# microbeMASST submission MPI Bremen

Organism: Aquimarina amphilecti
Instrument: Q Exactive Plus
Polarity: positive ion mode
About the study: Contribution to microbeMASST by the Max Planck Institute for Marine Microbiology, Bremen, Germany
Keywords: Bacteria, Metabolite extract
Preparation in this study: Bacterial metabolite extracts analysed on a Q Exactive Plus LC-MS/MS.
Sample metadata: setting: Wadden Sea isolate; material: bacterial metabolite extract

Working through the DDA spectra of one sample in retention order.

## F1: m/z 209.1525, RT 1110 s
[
67.919=3
83.086=2 C6H11+
95.086=3 C7H11+
107.085=2 C8H11+
109.065=24 C7H9O+
109.101=7 C8H13+
117.959=4
121.101=3 C9H13+
125.095=3 C8H13O+
135.080=8 C9H11O+
135.116=4 C10H15+
153.091=2 C9H13O2+
153.127=7 C10H17O+
191.142=10 C13H19O+
209.153=100 precursor
]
The ion is C13H21O2+.

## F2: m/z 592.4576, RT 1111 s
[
69.070=5 C5H9+
71.086=2
81.070=4 C6H9+
83.086=5 C6H11+
95.085=8 C7H11+
97.101=2
109.101=6 C8H13+
123.116=2
124.006=20 C2H6NO3S+
334.240=100 C17H36NO3S+
352.250=42 C17H38NO4S+
556.440=8 C32H62NO4S+
574.446=2
]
Likely formula C32H65NO6S ([M+H]+, ion C32H66NO6S+). Likely class: Fatty Acyls.
Chance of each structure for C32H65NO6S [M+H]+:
CC(C)CCCCCCCCCCCC(O)C(CS(=O)(=O)O)NC(=O)C(O)CCCCCCCCCCC(C)C: 23%
CCCCCCCCCCCCCCC(O)C(CS(=O)(=O)O)NC(=O)C(O)CCCCCCCCCCCCC: 3%
not listed: 74%

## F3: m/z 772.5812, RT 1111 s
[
55.055=6 C4H7+
57.070=6 C4H9+
58.066=30 C3H8N+
67.055=14 C5H7+
69.070=19 C5H9+
81.070=24 C6H9+
83.086=21 C6H11+
95.086=32 C7H11+
97.101=18 C7H13+
107.085=5 C8H11+
109.101=22 C8H13+
111.116=7 C8H15+
121.101=13 C9H13+
123.116=8 C9H15+
135.116=11 C10H15+
137.132=4 C10H17+
149.132=8 C11H17+
184.072=7 C5H15NO4P+
247.241=4 C18H31+
265.252=13 C18H33O+
279.267=5 C19H35O+
617.547=100 C40H73O4+
]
[M+H]+ of PE 38:2, C43H82NO8P.
